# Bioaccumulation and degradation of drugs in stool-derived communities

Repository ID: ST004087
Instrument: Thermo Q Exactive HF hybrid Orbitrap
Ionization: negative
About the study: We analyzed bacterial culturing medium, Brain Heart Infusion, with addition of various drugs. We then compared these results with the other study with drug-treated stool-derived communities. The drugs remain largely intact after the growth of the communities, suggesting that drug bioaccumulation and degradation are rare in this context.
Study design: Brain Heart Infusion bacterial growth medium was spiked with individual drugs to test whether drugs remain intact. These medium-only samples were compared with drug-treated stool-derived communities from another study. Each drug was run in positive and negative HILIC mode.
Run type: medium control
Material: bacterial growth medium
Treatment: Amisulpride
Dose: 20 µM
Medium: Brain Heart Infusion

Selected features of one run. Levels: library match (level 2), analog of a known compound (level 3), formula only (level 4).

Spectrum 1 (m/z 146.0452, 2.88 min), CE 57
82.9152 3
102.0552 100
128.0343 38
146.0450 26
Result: The ion is C5H8NO4-. Possibly formed in the source. Confidence 1.00.
Fragment ions: m/z 102.0552 C4H8NO2- | m/z 128.0343 C5H6NO3- | m/z 146.0450 C5H8NO4- precursor

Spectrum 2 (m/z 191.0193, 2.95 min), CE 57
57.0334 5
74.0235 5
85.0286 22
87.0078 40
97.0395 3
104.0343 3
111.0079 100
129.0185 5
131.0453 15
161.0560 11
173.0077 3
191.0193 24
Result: Putatively Citric acid (C6H8O7, [M-H]-): O=C(O)CC(O)(CC(=O)O)C(=O)O. Belongs to Carboxylic acids and derivatives.
Fragment ions: m/z 57.0334 C3H5O- | m/z 85.0286 C4H5O2- | m/z 87.0078 C3H3O3- | m/z 111.0079 C5H3O3- | m/z 129.0185 C5H5O4- | m/z 173.0077 C6H5O6- | m/z 191.0193 C6H7O7- precursor

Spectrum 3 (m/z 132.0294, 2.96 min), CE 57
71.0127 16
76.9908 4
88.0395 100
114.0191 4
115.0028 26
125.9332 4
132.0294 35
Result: The ion is C4H6NO4-. Class: Carboxylic acids and derivatives. Possibly formed in the source. Confidence 0.92.
Fragment ions: m/z 71.0127 C3H3O2- | m/z 88.0395 C3H6NO2- | m/z 114.0191 C4H4NO3- | m/z 115.0028 C4H3O4- | m/z 132.0294 C4H6NO4- precursor

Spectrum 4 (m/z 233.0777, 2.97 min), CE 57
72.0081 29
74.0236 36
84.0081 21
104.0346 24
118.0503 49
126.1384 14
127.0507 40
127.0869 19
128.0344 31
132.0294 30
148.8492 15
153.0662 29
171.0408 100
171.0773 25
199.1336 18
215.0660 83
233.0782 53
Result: C8H13N2O6-; most likely C8H14N2O6 as [M-H]-. No structure assigned. Class: Carboxylic acids and derivatives. Confidence 0.98.
Fragment ions: m/z 72.0081 C2H2NO2- | m/z 74.0236 C2H4NO2- | m/z 84.0081 C3H2NO2- | m/z 104.0346 C3H6NO3- | m/z 118.0503 C4H8NO3- | m/z 127.0507 C5H7N2O2- | m/z 127.0869 C6H11N2O- | m/z 128.0344 C5H6NO3- | m/z 132.0294 C4H6NO4- | m/z 153.0662 C7H9N2O2- | m/z 171.0408 C6H7N2O4- | m/z 171.0773 C7H11N2O3- | m/z 215.0660 C8H11N2O5- | m/z 233.0782 C8H13N2O6- precursor
Candidates for C8H14N2O6 [M-H]-, with the chance of each: aspartylthreonine, CC(O)C(NC(=O)C(N)CC(=O)O)C(=O)O (0.35) | H-glu-ser-oh, NC(CCC(=O)O)C(=O)NC(CO)C(=O)O (0.04) | beta-aspartyl-threonine, CC(O)C(NC(=O)CC(N)C(=O)O)C(=O)O (0.03) | none of these (0.58)

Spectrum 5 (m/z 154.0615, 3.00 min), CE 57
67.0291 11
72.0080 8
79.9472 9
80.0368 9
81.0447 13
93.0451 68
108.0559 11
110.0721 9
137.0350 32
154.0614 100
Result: C6H9N3O2, seen as [M-H]-. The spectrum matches histidine, NC(Cc1cnc[nH]1)C(=O)O (MSI level 2). (Organic acids and derivatives > Carboxylic acids and derivatives).
Fragment ions: m/z 67.0291 C3H3N2- | m/z 72.0080 C2H2NO2- | m/z 81.0447 C4H5N2- from *Cc1cnc[nH]1 | m/z 93.0451 C5H5N2- | m/z 108.0559 C5H6N3- | m/z 110.0721 C5H8N3- | m/z 137.0350 C6H5N2O2- | m/z 154.0614 C6H8N3O2- precursor

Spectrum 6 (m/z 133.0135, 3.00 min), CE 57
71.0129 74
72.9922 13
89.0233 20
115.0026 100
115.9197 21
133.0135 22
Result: The ion is C4H5O5-. Confidence 0.92.
Fragment ions: m/z 71.0129 C3H3O2- | m/z 72.9922 C2HO3- | m/z 89.0233 C3H5O3- | m/z 115.0026 C4H3O4- | m/z 133.0135 C4H5O5- precursor

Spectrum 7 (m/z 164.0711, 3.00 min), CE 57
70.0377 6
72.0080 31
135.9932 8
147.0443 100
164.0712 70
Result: C9H10NO2-; most likely C9H11NO2 as [M-H]-. No structure assigned. Confidence 0.96.
Fragment ions: m/z 72.0080 C2H2NO2- | m/z 147.0443 C9H7O2- | m/z 164.0712 C9H10NO2- precursor
Candidates for C9H11NO2 [M-H]-, with the chance of each: Phenylalanine, NC(Cc1ccccc1)C(=O)O (0.16) | none of these (0.84)

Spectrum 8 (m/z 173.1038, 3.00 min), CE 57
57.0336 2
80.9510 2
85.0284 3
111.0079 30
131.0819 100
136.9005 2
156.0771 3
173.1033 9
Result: [M-H]-, C6H14N4O2, C(CCNC(=N)N)C(N)C(=O)O, Arginine [level 2]. Belongs to Organic acids and derivatives / Carboxylic acids and derivatives.
Fragment ions: m/z 57.0336 C3H5O- | m/z 85.0284 C4H5O2- | m/z 131.0819 C5H11N2O2- | m/z 156.0771 C6H10N3O2- | m/z 173.1033 C6H13N4O2- precursor
